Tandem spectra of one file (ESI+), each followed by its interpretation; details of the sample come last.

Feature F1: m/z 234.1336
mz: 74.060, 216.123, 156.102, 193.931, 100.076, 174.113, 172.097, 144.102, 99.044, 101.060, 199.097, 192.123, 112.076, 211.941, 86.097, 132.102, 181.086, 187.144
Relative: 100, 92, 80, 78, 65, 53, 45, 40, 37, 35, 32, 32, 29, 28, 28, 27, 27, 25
Ion C10H20NO5+, likely [M+H]+ of C10H19NO5; structure open. Confidence 0.87. Eluted at 35 s.
Fragment ions: m/z 74.060 C3H8NO+ | m/z 86.097 C5H12N+ | m/z 99.044 C5H7O2+ | m/z 100.076 C5H10NO+ | m/z 101.060 C5H9O2+ | m/z 112.076 C6H10NO+ | m/z 132.102 C6H14NO2+ | m/z 144.102 C7H14NO2+ (C3H6O3 lost) | m/z 156.102 C8H14NO2+ (C2H6O3 lost) | m/z 172.097 C8H14NO3+ (C2H6O2 lost) | m/z 174.113 C8H16NO3+ (C2H4O2 lost) | m/z 181.086 C10H13O3+ (2 H2O + NH3 lost) | m/z 192.123 C8H18NO4+ (C2H2O lost) | m/z 199.097 C10H15O4+ (H2O + NH3 lost) | m/z 216.123 C10H18NO4+ (H2O lost)

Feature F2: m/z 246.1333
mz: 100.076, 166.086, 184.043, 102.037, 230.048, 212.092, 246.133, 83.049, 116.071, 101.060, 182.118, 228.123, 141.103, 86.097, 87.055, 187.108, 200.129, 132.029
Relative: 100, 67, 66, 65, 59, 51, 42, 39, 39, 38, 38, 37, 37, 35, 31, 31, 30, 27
Ion C11H20NO5+, likely [M+H]+ of C11H19NO5; structure open. Confidence 0.96. Eluted at 36 s.
Fragment ions: m/z 83.049 C5H7O+ | m/z 86.097 C5H12N+ | m/z 100.076 C5H10NO+ | m/z 101.060 C5H9O2+ | m/z 116.071 C5H10NO2+ | m/z 132.029 C4H6NO4+ | m/z 166.086 C9H12NO2+ (C2H8O3 lost) | m/z 182.118 C10H16NO2+ (CH2O2 + H2O lost) | m/z 200.129 C10H18NO3+ (CH2O2 lost) | m/z 212.092 C10H14NO4+ (CH6O lost) | m/z 228.123 C11H18NO4+ (H2O lost) | m/z 246.133 C11H20NO5+ (precursor)

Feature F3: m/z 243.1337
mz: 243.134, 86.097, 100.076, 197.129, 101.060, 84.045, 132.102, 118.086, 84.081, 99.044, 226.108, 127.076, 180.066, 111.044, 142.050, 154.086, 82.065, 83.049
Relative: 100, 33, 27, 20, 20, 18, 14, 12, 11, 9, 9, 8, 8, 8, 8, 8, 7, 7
Ion formula C11H19N2O4+; adduct and structure open. Confidence 0.99. Eluted at 36 s.
Fragment ions: m/z 82.065 C5H8N+ | m/z 83.049 C5H7O+ | m/z 84.045 C4H6NO+ | m/z 84.081 C5H10N+ | m/z 86.097 C5H12N+ | m/z 99.044 C5H7O2+ | m/z 100.076 C5H10NO+ | m/z 101.060 C5H9O2+ | m/z 111.044 C6H7O2+ | m/z 118.086 C5H12NO2+ | m/z 127.076 C7H11O2+ | m/z 132.102 C6H14NO2+ | m/z 142.050 C6H8NO3+ | m/z 154.086 C8H12NO2+ (C3H7NO2 lost) | m/z 180.066 C9H10NO3+ (C2H9NO lost) | m/z 197.129 C10H17N2O2+ (CH2O2 lost) | m/z 226.108 C11H16NO4+ (NH3 lost) | m/z 243.134 C11H19N2O4+ (precursor)

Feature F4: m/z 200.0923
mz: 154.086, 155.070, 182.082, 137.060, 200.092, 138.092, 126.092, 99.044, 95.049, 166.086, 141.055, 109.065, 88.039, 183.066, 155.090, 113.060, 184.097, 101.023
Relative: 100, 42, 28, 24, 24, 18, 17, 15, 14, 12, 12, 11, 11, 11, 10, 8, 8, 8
Ion formula C9H14NO4+; adduct and structure open. Confidence 0.99. Eluted at 36 s.
Fragment ions: m/z 88.039 C3H6NO2+ | m/z 95.049 C6H7O+ | m/z 99.044 C5H7O2+ | m/z 101.023 C4H5O3+ (C5H9NO lost) | m/z 109.065 C7H9O+ (C2H5NO3 lost) | m/z 113.060 C6H9O2+ (C3H5NO2 lost) | m/z 126.092 C7H12NO+ (C2H2O3 lost) | m/z 137.060 C8H9O2+ (CH5NO2 lost) | m/z 138.092 C8H12NO+ (CH2O3 lost) | m/z 141.055 C7H9O3+ (C2H5NO lost) | m/z 154.086 C8H12NO2+ (CH2O2 lost) | m/z 155.070 C8H11O3+ (CH3NO lost) | m/z 182.082 C9H12NO3+ (H2O lost) | m/z 183.066 C9H11O4+ (NH3 lost) | m/z 200.092 C9H14NO4+ (precursor)

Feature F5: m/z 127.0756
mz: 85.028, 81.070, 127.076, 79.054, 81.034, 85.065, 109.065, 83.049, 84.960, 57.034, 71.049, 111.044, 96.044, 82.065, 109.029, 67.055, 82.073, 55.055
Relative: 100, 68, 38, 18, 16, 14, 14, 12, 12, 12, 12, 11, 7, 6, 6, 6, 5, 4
Ion formula C7H11O2+; adduct and structure open. Confidence 1.00. Eluted at 37 s.
Fragment ions: m/z 55.055 C4H7+ (C3H4O2 lost) | m/z 57.034 C3H5O+ (C4H6O lost) | m/z 67.055 C5H7+ (C2H4O2 lost) | m/z 71.049 C4H7O+ (C3H4O lost) | m/z 79.054 C6H7+ (CH4O2 lost) | m/z 81.034 C5H5O+ (C2H6O lost) | m/z 81.070 C6H9+ (CH2O2 lost) | m/z 83.049 C5H7O+ (C2H4O lost) | m/z 85.028 C4H5O2+ (C3H6 lost) | m/z 85.065 C5H9O+ (C2H2O lost) | m/z 109.065 C7H9O+ (H2O lost) | m/z 111.044 C6H7O2+ (CH4 lost) | m/z 127.076 C7H11O2+ (precursor)

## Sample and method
Sample origin: Homo sapiens
Acquired on: Q Exactive
Study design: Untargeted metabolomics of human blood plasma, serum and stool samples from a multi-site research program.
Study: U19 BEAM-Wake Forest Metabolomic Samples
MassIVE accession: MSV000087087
